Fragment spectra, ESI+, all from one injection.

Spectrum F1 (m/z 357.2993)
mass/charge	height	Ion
135.117	100.0	C10H15+
121.101	98.9	C9H13+
81.070	91.9	C6H9+
95.085	86.1	C7H11+
339.289	82.3	C21H39O3+ (H2O lost)
265.252	77.0	C18H33O+ (C3H8O3 lost)
247.242	69.8	C18H31+ (C3H10O4 lost)
109.101	64.8	C8H13+
69.070	63.2	C5H9+
83.086	61.7	C6H11+
97.101	58.2	C7H13+
67.054	46.4	C5H7+
149.133	42.9	C11H17+
107.086	41.8	C8H11+
57.070	31.6	C4H9+
71.086	27.2	C5H11+
93.070	27.1	C7H9+
97.065	26.1	C6H9O+
340.293	22.9
118.086	22.8
163.148	21.8	C12H19+ (C9H22O4 lost)
123.117	20.8	C9H15+
111.117	19.8	C8H15+
72.081	19.1
266.256	18.9
55.055	17.3	C4H7+
111.081	16.4	C7H11O+
85.101	15.2	C6H13+
Annotation?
Lipid MG 18:1 (C21H40O4, [M+H]+); chains and positions are not fixed. Retention 6.7 min.

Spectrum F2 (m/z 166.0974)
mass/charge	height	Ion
124.087	100.0	C6H10N3+ (C2H2O lost)
166.098	36.7	precursor
125.071	16.3	C6H9N2O+ (C2H3N lost)
125.082	14.4
84.960	13.9
83.060	11.2	C4H7N2+ (C4H5NO lost)
107.060	10.5	C6H7N2+ (C2H5NO lost)
148.087	10.2	C8H10N3+ (H2O lost)
59.061	8.4	C2H7N2+ (C6H5NO lost)
125.090	7.3
149.071	4.6	C8H9N2O+ (NH3 lost)
109.065	3.7
122.071	3.7
91.889	3.6
107.086	3.4
120.081	3.1
121.101	3.1
149.090	3.0
Annotation?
Composition C8H12N3O+; not identified further. Retention 6.7 min.

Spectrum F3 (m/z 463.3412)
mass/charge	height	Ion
165.091	100.0	C10H13O2+
205.123	11.8	C13H17O2+
299.062	11.4
166.094	11.1
223.063	10.7
95.085	9.3	C7H11+
81.070	9.1	C6H9+
225.043	8.1
109.101	6.8	C8H13+
55.055	5.9	C4H7+
93.070	5.4	C7H9+
101.060	5.3	C5H9O2+
91.057	5.1
123.117	4.6	C9H15+
149.096	4.6	C10H13O+
57.070	4.5	C4H9+
67.054	4.5	C5H7+
137.133	4.4	C10H17+
191.107	4.3	C12H15O2+
151.075	4.2	C9H11O2+
69.070	4.1	C5H9+
167.055	4.0
223.169	4.0
97.065	3.8
177.091	3.7
445.332	3.7
83.049	3.6
163.148	3.6
Annotation?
Ion formula probably C28H47O5+. Retention 6.4 min.

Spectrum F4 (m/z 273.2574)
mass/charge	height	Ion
109.101	100.0	C8H13+ (C12H20 lost)
123.117	90.9	C9H15+ (C11H18 lost)
95.085	83.7	C7H11+ (C13H22 lost)
273.257	83.3	precursor
149.132	79.2	C11H17+ (C9H16 lost)
107.085	60.4	C8H11+ (C12H22 lost)
135.117	59.3	C10H15+ (C10H18 lost)
81.070	59.1	C6H9+ (C14H24 lost)
163.148	56.3	C12H19+ (C8H14 lost)
161.133	51.3	C12H17+ (C8H16 lost)
217.195	39.8	C16H25+ (C4H8 lost)
121.102	38.0	C9H13+ (C11H20 lost)
69.070	35.2	C5H9+
177.164	33.9	C13H21+ (C7H12 lost)
137.133	29.2	C10H17+ (C10H16 lost)
93.070	27.0	C7H9+ (C13H24 lost)
113.060	21.6
191.180	20.9	C14H23+ (C6H10 lost)
239.128	20.2
175.149	19.9	C13H19+ (C7H14 lost)
147.117	19.3	C11H15+ (C9H18 lost)
83.086	19.0	C6H11+ (C14H22 lost)
203.180	18.3	C15H23+ (C5H10 lost)
162.136	17.8
189.164	16.4	C14H21+ (C6H12 lost)
57.070	16.3	C4H9+
124.121	15.1
165.164	15.1	C12H21+ (C8H12 lost)
What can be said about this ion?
Composition C20H33+; not identified further. Retention 6.8 min.

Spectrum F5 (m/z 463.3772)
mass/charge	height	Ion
139.076	100.0	C8H11O2+
127.076	55.1	C7H11O2+
57.070	41.0	C4H9+
71.086	32.9	C5H11+
85.101	22.9	C6H13+
83.086	20.3	C6H11+
109.065	19.4	C7H9O+
445.367	18.3	C29H49O3+ (H2O lost)
463.377	18.3	precursor
177.091	17.6	C11H13O2+
81.070	16.8	C6H9+
69.070	16.3	C5H9+
123.081	15.2	C8H11O+
95.085	15.2	C7H11+
109.101	11.9	C8H13+
125.060	10.5	C7H9O2+
97.101	10.3	C7H13+
347.332	9.8	C24H43O+ (C5H8O3 lost)
111.117	8.8	C8H15+
417.374	8.3	C28H49O2+ (CH2O2 lost)
140.079	8.3
90.977	8.3
301.289	8.1	C22H37+ (C7H14O4 lost)
319.299	7.7	C22H39O+ (C7H12O3 lost)
105.070	7.6	C8H9+
121.101	7.0	C9H13+
151.075	6.7	C9H11O2+
97.065	6.6	C6H9O+
What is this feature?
C29H51O4+; most likely C29H50O4 as [M+H]+. No structure assigned. Retention 7.6 min.
Possible structures for C29H50O4 [M+H]+ (probability): CC1=C(CCC(C)(O)CCCC(C)CCCC(C)CCCC(C)C)C(=O)C2(C)OC2(C)C1=O (8%) | CC1=C2CCC(C)(CCCC(C)CCCC(C)CCCC(C)C)OC23OC3(C)C(C)(O)C1=O (6%) | CC1=C(C)C(=O)C2(CCC(C)(O)CCCC(C)CCCC(C)CCCC(C)C)OC2(C)C1=O (5%) | Alpha-Tocospiro A, CC(=O)C1(O)C(C)=C(C)C(=O)C12CCC(C)(CCCC(C)CCCC(C)CCCC(C)C)O2 (4%) | none of these (77%)

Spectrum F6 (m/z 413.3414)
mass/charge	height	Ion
151.075	100.0	C9H11O2+
165.091	44.1	C10H13O2+
205.122	34.5	C13H17O2+
149.096	29.4	C10H13O+
191.107	27.4	C12H15O2+
413.342	22.3	precursor
189.128	21.3	C13H17O+
69.070	16.2	C5H9+
119.086	14.1	C9H11+
177.091	14.1	C11H13O2+
81.070	10.6	C6H9+
97.101	10.5	C7H13+
95.085	9.8	C7H11+
152.079	9.5
109.101	9.0	C8H13+
203.107	8.7	C13H15O2+
57.070	8.2	C4H9+
219.138	8.2	C14H19O2+ (C14H26 lost)
179.107	8.0	C11H15O2+
83.086	7.6	C6H11+
111.117	7.3	C8H15+
189.091	6.9	C12H13O2+
55.055	6.0	C4H7+
206.126	5.1
123.117	4.8	C9H15+
273.221	4.5	C19H29O+ (C9H16O lost)
217.122	4.1	C14H17O2+ (C14H28 lost)
90.976	3.9
Identity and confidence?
Composition C28H45O2+; not identified further. Likely class: Prenol lipids. Retention 6.5 min.

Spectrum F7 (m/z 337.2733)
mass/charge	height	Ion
337.273	100.0	precursor
95.085	86.6	C7H11+
81.070	83.0	C6H9+
109.101	55.3	C8H13+
67.055	49.2	C5H7+
69.070	47.0	C5H9+
83.086	38.5	C6H11+
97.101	38.4	C7H13+
263.237	33.5	C18H31O+ (C3H6O2 lost)
93.070	28.8	C7H9+
121.101	24.5	C9H13+
123.117	23.1	C9H15+
55.055	22.3	C4H7+
203.034	21.8
135.117	18.2	C10H15+
133.101	17.8	C10H13+
57.070	17.4	C4H9+
89.060	15.8
107.086	15.5	C8H11+
245.226	15.0	C18H29+ (C3H8O3 lost)
149.133	14.4	C11H17+ (C10H20O3 lost)
147.117	14.3	C11H15+ (C10H22O3 lost)
57.034	12.9	C3H5O+
79.054	11.5	C6H7+
119.086	10.5	C9H11+
137.133	9.5	C10H17+
151.148	9.2	C11H19+ (C10H18O3 lost)
105.070	8.9	C8H9+
Which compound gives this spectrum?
Composition C21H37O3+; not identified further. Retention 6.3 min.

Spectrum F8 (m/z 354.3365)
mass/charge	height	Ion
95.086	100.0	C7H11+
69.070	94.4	C5H9+
83.086	91.9	C6H11+
97.101	83.2	C7H13+
81.070	80.0	C6H9+
109.101	65.0	C8H13+
57.070	57.2	C4H9+
71.086	46.8	C5H11+
111.117	39.0	C8H15+
67.055	38.6	C5H7+
55.055	36.6	C4H7+
121.101	34.4	C9H13+
72.081	33.2	C4H10N+
319.299	32.3	C22H39O+ (H2O + NH3 lost)
123.117	32.0	C9H15+
133.101	26.5	C10H13+
135.117	24.7	C10H15+
118.086	23.9	C5H12NO2+
161.132	21.8	C12H17+ (C10H27NO2 lost)
97.065	21.4	C6H9O+
147.117	21.2	C11H15+
85.101	20.6	C6H13+
137.133	19.9	C10H17+
308.900	19.7
288.154	19.5
107.086	19.3	C8H11+
175.148	18.0	C13H19+ (C9H25NO2 lost)
149.133	15.1	C11H17+
Annotation?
Composition C22H44NO2+; not identified further. Retention 6.7 min.

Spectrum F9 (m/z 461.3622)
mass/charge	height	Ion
165.091	100.0	C10H13O2+
205.122	16.2	C13H17O2+
95.086	15.2	C7H11+
59.050	14.9	C3H7O+
81.070	13.7	C6H9+
109.101	11.5	C8H13+
57.070	9.6	C4H9+
166.095	9.4
69.070	8.8	C5H9+
177.091	8.3	C11H13O2+
90.977	8.3
164.083	7.6
71.086	7.5	C5H11+
97.065	7.5	C6H9O+
83.086	7.1	C6H11+
179.071	7.0	C10H11O3+
139.076	6.7	C8H11O2+
445.367	6.7
427.357	6.3
191.107	5.7	C12H15O2+
111.117	5.4	C8H15+
177.127	5.4	C12H17O+
327.228	5.2
97.101	5.1	C7H13+
99.044	5.1	C5H7O2+
445.331	4.9	C28H45O4+ (CH4 lost)
415.351	4.7
137.133	4.6	C10H17+
Identity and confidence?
Composition C29H49O4+; not identified further. Likely class: Prenol lipids. Retention 7.0 min.

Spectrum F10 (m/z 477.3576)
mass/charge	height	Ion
165.091	100.0	C10H13O2+
95.085	21.1	C7H11+
81.070	19.6	C6H9+
109.101	17.6	C8H13+
441.336	17.5	C29H45O3+ (2 H2O lost)
205.123	16.5	C13H17O2+
413.341	15.9	C28H45O2+ (CH2O2 + H2O lost)
121.101	13.9	C9H13+
149.096	12.1	C10H13O+
107.086	12.1	C8H11+
69.070	11.0	C5H9+
460.354	10.6	C29H48O4+•
166.094	10.2
191.107	10.1	C12H15O2+
135.117	9.9	C10H15+
97.101	9.9	C7H13+
123.117	9.6	C9H15+
177.091	9.4	C11H13O2+
133.101	7.9	C10H13+
149.132	7.7	C11H17+
442.340	7.7
459.346	6.8	C29H47O4+ (H2O lost)
83.086	6.7	C6H11+
163.148	6.4	C12H19+
203.107	5.5	C13H15O2+
179.070	5.5	C10H11O3+
414.345	5.3
91.889	5.3
What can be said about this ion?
Composition C29H49O5+; not identified further. Likely class: Prenol lipids. Retention 6.7 min.

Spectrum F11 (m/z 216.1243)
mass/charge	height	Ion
134.071	100.0	C7H8N3+ (C4H6N2 lost)
216.124	96.8	precursor
175.098	87.9	C9H11N4+ (C2H3N lost)
174.091	80.9	C9H10N4+•
173.082	48.1	C9H9N4+ (C2H5N lost)
107.060	37.6	C6H7N2+ (C5H7N3 lost)
200.106	34.0	C11H12N4+•
176.094	33.4	C8H10N5+ (C3H4 lost)
176.106	30.8	C9H12N4+•
135.067	26.3	C6H7N4+ (C5H7N lost)
97.076	25.3	C5H9N2+ (C6H5N3 lost)
122.072	24.7	C6H8N3+ (C5H6N2 lost)
136.087	22.5	C7H10N3+ (C4H4N2 lost)
93.045	21.1	C5H5N2+ (C6H9N3 lost)
200.094	19.2	C10H10N5+ (CH4 lost)
95.060	17.9	C5H7N2+ (C6H7N3 lost)
133.064	16.9	C7H7N3+•
149.082	16.7	C7H9N4+ (C4H5N lost)
163.098	16.2	C8H11N4+ (C3H3N lost)
92.037	16.1	C5H4N2+•
177.114	15.2
135.079	15.0	C7H9N3+•
174.078	14.3	C8H8N5+ (C3H6 lost)
81.045	13.0	C4H5N2+ (C7H9N3 lost)
124.087	12.4	C6H10N3+ (C5H4N2 lost)
150.103	12.2	C8H12N3+ (C3H2N2 lost)
120.056	12.1	C6H6N3+ (C5H8N2 lost)
68.050	11.3	C4H6N+ (C7H8N4 lost)
Annotation?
Composition C11H14N5+; not identified further. Another ion of the same compound would help confirm this. Retention 8.1 min.

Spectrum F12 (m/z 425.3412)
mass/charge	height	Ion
165.091	100.0	C10H13O2+
95.085	21.9	C7H11+
109.101	21.9	C8H13+
81.070	18.6	C6H9+
166.094	15.7
149.133	14.3	C11H17+
393.238	12.2
69.070	11.8	C5H9+
205.123	10.2	C13H17O2+
123.117	10.0	C9H15+
149.097	9.9	C10H13O+
107.086	9.3	C8H11+
135.117	7.8	C10H15+
163.148	7.6	C12H19+
121.101	7.2	C9H13+
119.086	7.2	C9H11+
175.148	6.8	C13H19+
67.055	6.5	C5H7+
203.180	6.2	C15H23+
133.101	5.9	C10H13+
145.102	5.9	C11H13+
147.117	5.7	C11H15+
93.070	5.5	C7H9+
191.107	5.4	C12H15O2+
137.133	5.3	C10H17+
83.086	5.1	C6H11+
57.070	5.1	C4H9+
189.164	5.1	C14H21+
Which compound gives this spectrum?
C29H45O2+; most likely C29H44O2 as [M+H]+. No structure assigned. Retention 6.7 min.
Possible structures (probability): alpha-Tocotrienol, CC(C)=CCCC(C)=CCCC(C)=CCCC1(C)CCc2c(C)c(O)c(C)c(C)c2O1 as [M+H]+ (50%) | C=C(CCC=C(C)CCC=C(C)CCC=C(C)C)CCc1c(C)c(O)c(C)c(C)c1O as [M+H]+ (7%) | CC(C)=CCCC(C)=CCCC(C)=CCCC(C)(O)CCc1c(C)c(O)c(C)c(C)c1O as [M+H-H2O]+ (5%) | C=CC(=C(C)CCC=C(C)CCCC(C)C)C1(C)CCc2c(C)c(O)c(C)c(C)c2O1 as [M+H]+ (4%) | CC(C)=CCCC(C)=CCCC(C)=CCCC(C)(O)CCc1c(C)c(C)c(O)c(O)c1C as [M+H-H2O]+ (4%) | none of these (30%)

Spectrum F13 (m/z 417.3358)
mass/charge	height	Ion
273.221	100.0	C19H29O+ (C8H16O2 lost)
255.211	72.3	C19H27+ (C8H18O3 lost)
417.336	32.7	precursor
256.214	19.1
274.225	19.0
161.132	14.5	C12H17+
147.117	10.8	C11H15+
97.065	9.5	C6H9O+
151.075	9.5
69.070	9.1	C5H9+
159.117	8.3	C12H15+
71.086	8.2
149.023	7.7
109.101	6.6	C8H13+
115.076	6.4	C6H11O2+
145.101	6.0	C11H13+
95.085	5.8	C7H11+
135.117	5.4	C10H15+
83.086	5.2
85.101	4.9
173.133	4.8	C13H17+
121.101	4.5	C9H13+
81.070	4.3	C6H9+
93.070	4.3
123.081	4.2
107.086	3.8
123.117	3.3
111.081	3.2
Annotation?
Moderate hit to Tigogenin, CC1CCC2(OC1)OC1CC3C4CCC5CC(O)CCC5(C)C4CCC3(C)C1C2C; C27H44O3 as [M+H]+. The formula is firmer than the structure. Compound class: Prenol lipids. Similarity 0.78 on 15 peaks. Retention 7.1 min.

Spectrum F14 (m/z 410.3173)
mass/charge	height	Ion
151.075	100.0	C9H11O2+
191.107	34.9	C12H15O2+
109.101	28.9	C8H13+
189.091	28.5	C12H13O2+
81.070	26.4	C6H9+
410.316	19.8	precursor
206.130	13.8	C13H18O2+•
69.070	12.8	C5H9+
121.101	12.6	C9H13+
95.085	11.0	C7H11+
205.122	10.1	C13H17O2+
93.070	10.0	C7H9+
150.067	9.7
192.110	8.9
135.117	8.5	C10H15+
105.070	8.4	C8H9+
107.086	8.3	C8H11+
164.083	7.1
177.091	6.6	C11H13O2+
246.754	6.2
163.148	6.1	C12H19+
152.084	6.0
191.179	6.0	C14H23+
203.107	5.9	C13H15O2+
343.988	5.8
215.207	5.6
330.023	5.5
137.132	5.2	C10H17+
Annotation?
Precursor ion composition C28H42O2+; no structure assigned. Retention 7.6 min.

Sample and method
Organism or sample type: Homo sapiens
Mass spectrometer: Q Exactive
Clinical group: schizophrenia
Material: stool
Method: positive mode, Q Exactive
Title: Schizophrenia and aging study
